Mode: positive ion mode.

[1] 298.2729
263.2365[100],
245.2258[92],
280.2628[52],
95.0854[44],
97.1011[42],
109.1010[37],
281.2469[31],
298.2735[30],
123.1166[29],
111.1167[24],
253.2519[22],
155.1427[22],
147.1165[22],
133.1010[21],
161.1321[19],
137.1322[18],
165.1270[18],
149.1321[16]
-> Ion formula C18H36NO2+; adduct and structure open. Likely class: Fatty Acyls. (p = 1.00). Retention 16.3 min.
Structure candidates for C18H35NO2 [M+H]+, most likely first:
- CCCCCCCCCC(=O)CCCCCCCC(N)=O (in silico): 13%
- 10-oxooctadecanamide, CCCCCCCCC(=O)CCCCCCCCC(N)=O: 3%
- something else: 84%
Peak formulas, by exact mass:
- m/z 95.0854 C7H11+
- m/z 97.1011 C7H13+
- m/z 109.1010 C8H13+
- m/z 111.1167 C8H15+
- m/z 123.1166 C9H15+
- m/z 133.1010 C10H13+
- m/z 137.1322 C10H17+
- m/z 147.1165 C11H15+
- m/z 149.1321 C11H17+
- m/z 155.1427 C10H19O+
- m/z 161.1321 C12H17+
- m/z 245.2258 C18H29+
- m/z 253.2519 C17H33O+
- m/z 263.2365 C18H31O+
- m/z 280.2628 C18H34NO+
- m/z 281.2469 C18H33O2+
- m/z 298.2735 C18H36NO2+ precursor

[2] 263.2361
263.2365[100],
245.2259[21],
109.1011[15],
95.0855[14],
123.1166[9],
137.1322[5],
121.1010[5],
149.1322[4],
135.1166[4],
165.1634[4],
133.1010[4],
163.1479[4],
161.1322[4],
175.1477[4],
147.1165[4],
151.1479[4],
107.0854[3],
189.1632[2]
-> Ion formula C18H31O+; adduct and structure open. Likely class: Fatty Acyls. (p = 1.00). Retention 25.1 min.
Peak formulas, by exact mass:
- m/z 95.0855 C7H11+
- m/z 107.0854 C8H11+
- m/z 109.1011 C8H13+
- m/z 121.1010 C9H13+
- m/z 123.1166 C9H15+
- m/z 133.1010 C10H13+
- m/z 135.1166 C10H15+
- m/z 137.1322 C10H17+
- m/z 147.1165 C11H15+
- m/z 149.1322 C11H17+
- m/z 151.1479 C11H19+
- m/z 161.1322 C12H17+
- m/z 163.1479 C12H19+
- m/z 165.1634 C12H21+
- m/z 175.1477 C13H19+
- m/z 189.1632 C14H21+
- m/z 245.2259 C18H29+
- m/z 263.2365 C18H31O+ precursor

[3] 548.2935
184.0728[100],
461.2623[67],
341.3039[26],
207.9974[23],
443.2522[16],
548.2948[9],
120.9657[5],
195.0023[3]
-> Ion formula C24H48NNaO9P+; adduct and structure open. Likely class: Glycerophospholipids. (p = 0.98). Retention 19.5 min.
Peak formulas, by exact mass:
- m/z 207.9974 C3H8NNaO6P+
- m/z 341.3039 C21H41O3+
- m/z 443.2522 C21H41NaO6P+
- m/z 461.2623 C21H43NaO7P+
- m/z 548.2948 C24H48NNaO9P+ precursor

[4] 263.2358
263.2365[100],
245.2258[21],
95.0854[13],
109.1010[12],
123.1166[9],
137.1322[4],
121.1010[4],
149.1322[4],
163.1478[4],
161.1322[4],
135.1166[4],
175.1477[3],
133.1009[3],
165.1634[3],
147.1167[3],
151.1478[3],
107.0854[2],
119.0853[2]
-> Ion formula C18H31O+; adduct and structure open. Likely class: Fatty Acyls. (p = 1.00). Retention 22.9 min.
Peak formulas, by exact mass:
- m/z 95.0854 C7H11+
- m/z 107.0854 C8H11+
- m/z 109.1010 C8H13+
- m/z 119.0853 C9H11+
- m/z 121.1010 C9H13+
- m/z 123.1166 C9H15+
- m/z 133.1009 C10H13+
- m/z 135.1166 C10H15+
- m/z 137.1322 C10H17+
- m/z 147.1167 C11H15+
- m/z 149.1322 C11H17+
- m/z 151.1478 C11H19+
- m/z 161.1322 C12H17+
- m/z 163.1478 C12H19+
- m/z 165.1634 C12H21+
- m/z 175.1477 C13H19+
- m/z 245.2258 C18H29+
- m/z 263.2365 C18H31O+ precursor

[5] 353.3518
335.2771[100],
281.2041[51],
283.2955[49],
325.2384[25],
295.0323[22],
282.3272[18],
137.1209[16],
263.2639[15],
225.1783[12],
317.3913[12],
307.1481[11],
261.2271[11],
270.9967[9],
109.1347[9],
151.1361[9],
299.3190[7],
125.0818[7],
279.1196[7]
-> Unassigned. Retention 25.6 min.

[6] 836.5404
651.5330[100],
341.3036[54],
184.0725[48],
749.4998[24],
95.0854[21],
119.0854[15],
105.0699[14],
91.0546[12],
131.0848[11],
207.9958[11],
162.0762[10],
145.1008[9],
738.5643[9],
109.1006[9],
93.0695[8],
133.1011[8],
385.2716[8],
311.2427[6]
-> Fragments are those of a phosphatidylserine. Mass fits PS 40:6, C46H78NO10P, as [M+H]+. Retention 20.3 min.
Peak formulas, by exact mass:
- m/z 91.0546 C7H7+
- m/z 93.0695 C7H9+
- m/z 95.0854 C7H11+
- m/z 105.0699 C8H9+
- m/z 109.1006 C8H13+
- m/z 119.0854 C9H11+
- m/z 131.0848 C10H11+
- m/z 133.1011 C10H13+
- m/z 145.1008 C11H13+
- m/z 162.0762 C6H12NO4+
- m/z 341.3036 C21H41O3+
- m/z 738.5643 C46H76NO6+

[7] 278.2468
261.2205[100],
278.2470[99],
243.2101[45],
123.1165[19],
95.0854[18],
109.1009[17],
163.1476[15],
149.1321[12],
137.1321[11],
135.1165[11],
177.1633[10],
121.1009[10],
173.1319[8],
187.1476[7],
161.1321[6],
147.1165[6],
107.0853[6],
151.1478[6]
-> Ion formula C18H32NO+; adduct and structure open. (p = 0.98). Retention 18.7 min.
Peak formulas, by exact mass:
- m/z 95.0854 C7H11+
- m/z 107.0853 C8H11+
- m/z 109.1009 C8H13+
- m/z 121.1009 C9H13+
- m/z 123.1165 C9H15+
- m/z 135.1165 C10H15+
- m/z 137.1321 C10H17+
- m/z 147.1165 C11H15+
- m/z 149.1321 C11H17+
- m/z 151.1478 C11H19+
- m/z 161.1321 C12H17+
- m/z 163.1476 C12H19+
- m/z 177.1633 C13H21+
- m/z 243.2101 C18H27+
- m/z 261.2205 C18H29O+
- m/z 278.2470 C18H32NO+ precursor

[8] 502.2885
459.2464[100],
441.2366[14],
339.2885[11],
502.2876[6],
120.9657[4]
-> C23H46NO7P, seen as [M+Na]+: LPE 18:1. (lysophosphatidylethanolamine). Retention 19.6 min.
Peak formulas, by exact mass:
- m/z 339.2885 C21H39O3+
- m/z 441.2366 C21H39NaO6P+
- m/z 459.2464 C21H41NaO7P+
- m/z 502.2876 C23H46NNaO7P+ precursor

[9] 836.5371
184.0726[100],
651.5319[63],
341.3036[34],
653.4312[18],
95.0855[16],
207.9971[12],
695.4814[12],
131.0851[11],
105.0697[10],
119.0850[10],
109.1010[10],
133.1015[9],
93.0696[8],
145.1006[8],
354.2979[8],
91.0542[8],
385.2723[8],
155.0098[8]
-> Level 3: PS 40:6 | C46H78NO10P | [M+H]+. Retention 22.7 min.
Peak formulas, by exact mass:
- m/z 91.0542 C7H7+
- m/z 93.0696 C7H9+
- m/z 95.0855 C7H11+
- m/z 105.0697 C8H9+
- m/z 109.1010 C8H13+
- m/z 119.0850 C9H11+
- m/z 131.0851 C10H11+
- m/z 133.1015 C10H13+
- m/z 145.1006 C11H13+
- m/z 155.0098 C3H8O5P+
- m/z 341.3036 C21H41O3+
- m/z 354.2979 C21H40NO3+

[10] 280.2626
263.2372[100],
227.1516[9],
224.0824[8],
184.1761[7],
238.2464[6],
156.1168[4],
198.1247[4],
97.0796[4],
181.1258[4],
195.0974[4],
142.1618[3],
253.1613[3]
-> Ion formula C18H34NO+; adduct and structure open. (p = 0.91). Retention 17.5 min.
Peak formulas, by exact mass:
- m/z 263.2372 C18H31O+

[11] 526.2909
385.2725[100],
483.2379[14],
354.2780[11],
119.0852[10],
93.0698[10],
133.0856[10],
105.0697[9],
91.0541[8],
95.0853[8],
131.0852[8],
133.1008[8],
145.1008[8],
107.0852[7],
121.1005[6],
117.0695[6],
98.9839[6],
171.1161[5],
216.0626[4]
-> Level 3: LPE 22:6 | C27H44NO7P | [M+H]+. Retention 16.7 min.
Peak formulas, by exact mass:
- m/z 91.0541 C7H7+
- m/z 93.0698 C7H9+
- m/z 95.0853 C7H11+
- m/z 98.9839 H4O4P+
- m/z 105.0697 C8H9+
- m/z 107.0852 C8H11+
- m/z 117.0695 C9H9+
- m/z 119.0852 C9H11+
- m/z 121.1005 C9H13+
- m/z 131.0852 C10H11+
- m/z 133.1008 C10H13+
- m/z 145.1008 C11H13+
- m/z 171.1161 C13H15+
- m/z 216.0626 C5H15NO6P+
- m/z 354.2780 C24H36NO+
- m/z 385.2725 C25H37O3+
- m/z 483.2379 C24H38NO7P+•

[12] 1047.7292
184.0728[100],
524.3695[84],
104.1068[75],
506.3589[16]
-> Ion formula C52H109N2O14P2+; adduct and structure open. Likely class: Glycerophospholipids. (p = 0.99). Retention 23.0 min.
Peak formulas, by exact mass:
- m/z 104.1068 C5H14NO+
- m/z 184.0728 C5H15NO4P+
- m/z 506.3589 C26H53NO6P+

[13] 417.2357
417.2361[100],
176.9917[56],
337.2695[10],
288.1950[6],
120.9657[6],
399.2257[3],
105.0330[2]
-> Likely formula C19H39O6P ([M+Na]+, ion C19H39NaO6P+). (p = 0.91). Retention 21.4 min.
Structure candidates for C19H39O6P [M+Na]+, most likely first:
- (2-pentadecyl-1,3-dioxolan-4-yl)methyl dihydrogen phosphate, CCCCCCCCCCCCCCCC1OCC(COP(=O)(O)O)O1: 45%
- something else: 55%
Peak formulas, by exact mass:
- m/z 176.9917 C3H7NaO5P+
- m/z 337.2695 C19H38NaO3+
- m/z 399.2257 C19H37NaO5P+
- m/z 417.2361 C19H39NaO6P+ precursor

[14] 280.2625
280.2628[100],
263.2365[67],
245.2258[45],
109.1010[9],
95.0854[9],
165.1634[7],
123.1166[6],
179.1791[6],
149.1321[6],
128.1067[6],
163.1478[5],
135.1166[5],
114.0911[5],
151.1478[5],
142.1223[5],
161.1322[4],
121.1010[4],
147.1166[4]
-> Ion formula C18H34NO+; adduct and structure open. Likely class: Fatty Acyls. (p = 1.00). Retention 23.9 min.
Peak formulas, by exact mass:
- m/z 95.0854 C7H11+
- m/z 109.1010 C8H13+
- m/z 114.0911 C6H12NO+
- m/z 121.1010 C9H13+
- m/z 123.1166 C9H15+
- m/z 128.1067 C7H14NO+
- m/z 135.1166 C10H15+
- m/z 142.1223 C8H16NO+
- m/z 147.1166 C11H15+
- m/z 149.1321 C11H17+
- m/z 151.1478 C11H19+
- m/z 163.1478 C12H19+
- m/z 165.1634 C12H21+
- m/z 179.1791 C13H23+
- m/z 245.2258 C18H29+
- m/z 263.2365 C18H31O+
- m/z 280.2628 C18H34NO+ precursor

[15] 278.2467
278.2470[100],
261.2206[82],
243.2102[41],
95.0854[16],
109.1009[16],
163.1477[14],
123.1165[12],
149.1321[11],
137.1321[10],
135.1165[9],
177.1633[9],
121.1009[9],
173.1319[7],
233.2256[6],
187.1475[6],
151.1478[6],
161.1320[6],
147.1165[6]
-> Ion formula C18H32NO+; adduct and structure open. (p = 0.98). Retention 19.8 min.
Peak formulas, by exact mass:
- m/z 95.0854 C7H11+
- m/z 109.1009 C8H13+
- m/z 121.1009 C9H13+
- m/z 123.1165 C9H15+
- m/z 135.1165 C10H15+
- m/z 137.1321 C10H17+
- m/z 147.1165 C11H15+
- m/z 149.1321 C11H17+
- m/z 151.1478 C11H19+
- m/z 161.1320 C12H17+
- m/z 163.1477 C12H19+
- m/z 177.1633 C13H21+
- m/z 233.2256 C17H29+
- m/z 243.2102 C18H27+
- m/z 261.2206 C18H29O+
- m/z 278.2470 C18H32NO+ precursor

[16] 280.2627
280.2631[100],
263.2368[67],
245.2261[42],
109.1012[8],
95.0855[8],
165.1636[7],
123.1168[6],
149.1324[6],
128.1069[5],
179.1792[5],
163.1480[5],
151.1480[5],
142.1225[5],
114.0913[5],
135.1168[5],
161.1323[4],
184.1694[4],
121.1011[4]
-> Ion formula C18H34NO+; adduct and structure open. Likely class: Fatty Acyls. (p = 1.00). Retention 25.1 min.
Peak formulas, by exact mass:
- m/z 95.0855 C7H11+
- m/z 109.1012 C8H13+
- m/z 114.0913 C6H12NO+
- m/z 121.1011 C9H13+
- m/z 123.1168 C9H15+
- m/z 128.1069 C7H14NO+
- m/z 135.1168 C10H15+
- m/z 142.1225 C8H16NO+
- m/z 149.1324 C11H17+
- m/z 151.1480 C11H19+
- m/z 163.1480 C12H19+
- m/z 165.1636 C12H21+
- m/z 179.1792 C13H23+
- m/z 184.1694 C11H22NO+
- m/z 245.2261 C18H29+
- m/z 263.2368 C18H31O+
- m/z 280.2631 C18H34NO+ precursor

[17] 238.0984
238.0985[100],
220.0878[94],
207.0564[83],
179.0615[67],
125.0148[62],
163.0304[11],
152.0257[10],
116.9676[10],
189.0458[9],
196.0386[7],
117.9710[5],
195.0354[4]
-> Level 2: Ketamine | C13H16ClNO | [M+H]+ | CNC1(c2ccccc2Cl)CCCCC1=O. (Benzenoids / Benzene and substituted derivatives). Retention 17.4 min.
Peak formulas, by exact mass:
- m/z 125.0148 C7H6Cl+ chlorobenzyl
- m/z 152.0257 C8H7ClN+
- m/z 163.0304 C10H8Cl+
- m/z 179.0615 C11H12Cl+
- m/z 189.0458 C12H10Cl+
- m/z 207.0564 C12H12ClO+
- m/z 220.0878 C13H15ClN+
- m/z 238.0985 C13H17ClNO+ precursor

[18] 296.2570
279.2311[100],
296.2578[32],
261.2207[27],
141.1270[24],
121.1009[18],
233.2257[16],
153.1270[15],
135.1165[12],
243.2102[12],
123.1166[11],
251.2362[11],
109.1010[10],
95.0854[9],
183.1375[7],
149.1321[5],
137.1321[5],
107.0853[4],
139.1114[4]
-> Ion formula C18H34NO2+; adduct and structure open. (p = 0.98). Retention 14.6 min.
Peak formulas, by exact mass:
- m/z 95.0854 C7H11+
- m/z 107.0853 C8H11+
- m/z 109.1010 C8H13+
- m/z 121.1009 C9H13+
- m/z 123.1166 C9H15+
- m/z 135.1165 C10H15+
- m/z 137.1321 C10H17+
- m/z 139.1114 C9H15O+
- m/z 141.1270 C9H17O+
- m/z 149.1321 C11H17+
- m/z 153.1270 C10H17O+
- m/z 183.1375 C11H19O2+
- m/z 233.2257 C17H29+
- m/z 243.2102 C18H27+
- m/z 251.2362 C17H31O+
- m/z 261.2207 C18H29O+
- m/z 279.2311 C18H31O2+
- m/z 296.2578 C18H34NO2+ precursor

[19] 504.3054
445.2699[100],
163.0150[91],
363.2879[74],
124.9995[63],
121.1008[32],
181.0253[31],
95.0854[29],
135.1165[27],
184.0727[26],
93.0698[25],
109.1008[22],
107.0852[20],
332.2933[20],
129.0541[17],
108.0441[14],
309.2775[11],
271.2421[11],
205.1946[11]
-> Ion formula C25H47NO7P+; adduct and structure open. Likely class: Glycerophospholipids. (p = 1.00). Retention 18.6 min.
Peak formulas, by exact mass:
- m/z 93.0698 C7H9+
- m/z 95.0854 C7H11+
- m/z 107.0852 C8H11+
- m/z 108.0441 C6H6NO+
- m/z 109.1008 C8H13+
- m/z 121.1008 C9H13+
- m/z 124.9995 C2H6O4P+
- m/z 129.0541 C6H9O3+
- m/z 135.1165 C10H15+
- m/z 163.0150 C5H8O4P+
- m/z 181.0253 C5H10O5P+
- m/z 184.0727 C5H15NO4P+
- m/z 205.1946 C15H25+
- m/z 271.2421 C20H31+
- m/z 309.2775 C20H37O2+
- m/z 332.2933 C22H38NO+
- m/z 363.2879 C23H39O3+
- m/z 445.2699 C23H42O6P+

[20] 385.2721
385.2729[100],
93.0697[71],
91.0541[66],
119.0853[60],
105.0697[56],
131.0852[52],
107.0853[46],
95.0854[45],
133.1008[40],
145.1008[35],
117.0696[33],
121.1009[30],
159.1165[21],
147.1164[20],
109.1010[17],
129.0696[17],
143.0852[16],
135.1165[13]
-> Ion formula C25H37O3+; adduct and structure open. (p = 1.00). Retention 14.8 min.
Peak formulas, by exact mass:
- m/z 91.0541 C7H7+
- m/z 93.0697 C7H9+
- m/z 95.0854 C7H11+
- m/z 105.0697 C8H9+
- m/z 107.0853 C8H11+
- m/z 109.1010 C8H13+
- m/z 117.0696 C9H9+
- m/z 119.0853 C9H11+
- m/z 121.1009 C9H13+
- m/z 129.0696 C10H9+
- m/z 131.0852 C10H11+
- m/z 133.1008 C10H13+
- m/z 135.1165 C10H15+
- m/z 143.0852 C11H11+
- m/z 145.1008 C11H13+
- m/z 147.1164 C11H15+
- m/z 159.1165 C12H15+
- m/z 385.2729 C25H37O3+ precursor

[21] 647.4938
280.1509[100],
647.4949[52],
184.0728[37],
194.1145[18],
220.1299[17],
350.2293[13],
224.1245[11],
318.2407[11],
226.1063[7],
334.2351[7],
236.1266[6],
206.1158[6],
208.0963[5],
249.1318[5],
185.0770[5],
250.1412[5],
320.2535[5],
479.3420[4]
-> Unassigned. Retention 21.2 min.

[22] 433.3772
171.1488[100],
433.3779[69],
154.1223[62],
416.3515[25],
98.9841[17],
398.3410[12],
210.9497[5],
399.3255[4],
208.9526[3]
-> Ion formula probably C27H49N2O2+. (p = 0.89). Retention 19.6 min.
Peak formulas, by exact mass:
- m/z 154.1223 C9H16NO+
- m/z 171.1488 C9H19N2O+
- m/z 398.3410 C27H44NO+
- m/z 416.3515 C27H46NO2+
- m/z 433.3779 C27H49N2O2+ precursor

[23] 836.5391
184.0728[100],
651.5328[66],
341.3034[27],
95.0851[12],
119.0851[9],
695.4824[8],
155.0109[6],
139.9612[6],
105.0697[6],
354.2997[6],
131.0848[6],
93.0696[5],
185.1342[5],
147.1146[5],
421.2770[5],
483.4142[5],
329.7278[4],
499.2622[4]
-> phosphatidylserine; PS 40:6; C46H78NO10P; [M+H]+. Retention 23.8 min.
Peak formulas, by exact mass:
- m/z 93.0696 C7H9+
- m/z 95.0851 C7H11+
- m/z 105.0697 C8H9+
- m/z 119.0851 C9H11+
- m/z 131.0848 C10H11+
- m/z 155.0109 C3H8O5P+
- m/z 341.3034 C21H41O3+
- m/z 354.2997 C21H40NO3+
- m/z 695.4824 C36H72O10P+

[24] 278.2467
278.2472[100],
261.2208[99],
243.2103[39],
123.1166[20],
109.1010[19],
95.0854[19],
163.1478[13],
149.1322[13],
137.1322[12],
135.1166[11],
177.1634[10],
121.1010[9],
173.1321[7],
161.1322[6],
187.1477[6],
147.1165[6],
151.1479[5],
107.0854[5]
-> Ion formula C18H32NO+; adduct and structure open. (p = 0.98). Retention 17.6 min.
Peak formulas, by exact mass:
- m/z 95.0854 C7H11+
- m/z 107.0854 C8H11+
- m/z 109.1010 C8H13+
- m/z 121.1010 C9H13+
- m/z 123.1166 C9H15+
- m/z 135.1166 C10H15+
- m/z 137.1322 C10H17+
- m/z 147.1165 C11H15+
- m/z 149.1322 C11H17+
- m/z 151.1479 C11H19+
- m/z 161.1322 C12H17+
- m/z 163.1478 C12H19+
- m/z 177.1634 C13H21+
- m/z 243.2103 C18H27+
- m/z 261.2208 C18H29O+
- m/z 278.2472 C18H32NO+ precursor

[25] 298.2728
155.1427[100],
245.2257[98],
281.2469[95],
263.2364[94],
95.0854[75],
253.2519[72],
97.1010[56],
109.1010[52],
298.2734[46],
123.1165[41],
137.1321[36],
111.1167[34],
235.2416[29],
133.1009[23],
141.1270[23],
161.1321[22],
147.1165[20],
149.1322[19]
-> Ion formula C18H36NO2+; adduct and structure open. (p = 0.98). Retention 15.2 min.
Peak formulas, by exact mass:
- m/z 95.0854 C7H11+
- m/z 97.1010 C7H13+
- m/z 109.1010 C8H13+
- m/z 111.1167 C8H15+
- m/z 123.1165 C9H15+
- m/z 133.1009 C10H13+
- m/z 137.1321 C10H17+
- m/z 141.1270 C9H17O+
- m/z 147.1165 C11H15+
- m/z 149.1322 C11H17+
- m/z 155.1427 C10H19O+
- m/z 161.1321 C12H17+
- m/z 235.2416 C17H31+
- m/z 245.2257 C18H29+
- m/z 253.2519 C17H33O+
- m/z 263.2364 C18H31O+
- m/z 281.2469 C18H33O2+
- m/z 298.2734 C18H36NO2+ precursor

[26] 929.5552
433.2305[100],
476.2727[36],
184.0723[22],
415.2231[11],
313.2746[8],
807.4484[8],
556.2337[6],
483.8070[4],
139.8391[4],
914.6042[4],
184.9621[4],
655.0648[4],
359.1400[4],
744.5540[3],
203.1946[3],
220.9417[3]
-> Ion formula C42H88N2NaO14P2+; adduct and structure open. Likely class: Glycerophospholipids. (p = 0.96). Retention 18.9 min.
Peak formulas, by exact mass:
- m/z 476.2727 C21H44NNaO7P+

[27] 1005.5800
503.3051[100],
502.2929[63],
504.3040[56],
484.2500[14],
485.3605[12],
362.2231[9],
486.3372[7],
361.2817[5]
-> Not annotated. Retention 16.1 min.

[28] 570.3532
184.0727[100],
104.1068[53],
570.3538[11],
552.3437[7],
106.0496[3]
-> Lipid: LPC 22:5 (C30H52NO7P, [M+H]+). Retention 16.3 min.
Peak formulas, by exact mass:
- m/z 104.1068 C5H14NO+
- m/z 184.0727 C5H15NO4P+
- m/z 552.3437 C30H51NO6P+
- m/z 570.3538 C30H53NO7P+ precursor

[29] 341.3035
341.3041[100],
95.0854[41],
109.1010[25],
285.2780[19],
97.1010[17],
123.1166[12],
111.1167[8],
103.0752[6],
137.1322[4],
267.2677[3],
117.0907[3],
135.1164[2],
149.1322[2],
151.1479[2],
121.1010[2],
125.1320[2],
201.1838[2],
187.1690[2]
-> Ion formula C21H41O3+; adduct and structure open. Likely class: Glycerolipids. (p = 1.00). Retention 22.8 min.
Peak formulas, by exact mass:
- m/z 95.0854 C7H11+
- m/z 97.1010 C7H13+
- m/z 103.0752 C5H11O2+
- m/z 109.1010 C8H13+
- m/z 111.1167 C8H15+
- m/z 117.0907 C6H13O2+
- m/z 121.1010 C9H13+
- m/z 123.1166 C9H15+
- m/z 135.1164 C10H15+
- m/z 137.1322 C10H17+
- m/z 149.1322 C11H17+
- m/z 151.1479 C11H19+
- m/z 267.2677 C18H35O+
- m/z 285.2780 C18H37O2+
- m/z 341.3041 C21H41O3+ precursor

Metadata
Sample origin: Mus musculus
Acquired on: LTQ Orbitrap Velos
Preparation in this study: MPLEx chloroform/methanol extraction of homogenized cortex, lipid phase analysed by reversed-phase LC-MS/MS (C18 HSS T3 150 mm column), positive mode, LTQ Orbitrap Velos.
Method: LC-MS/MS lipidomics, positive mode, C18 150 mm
Strain: C57BL/6J
Treatment: West Nile virus E218A mutant
Material: brain cortex
Time: 2 days
Extract: MPLEx chloroform/methanol, lipid phase
Study: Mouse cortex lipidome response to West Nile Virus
Keywords: omics, lipidomics, WNV
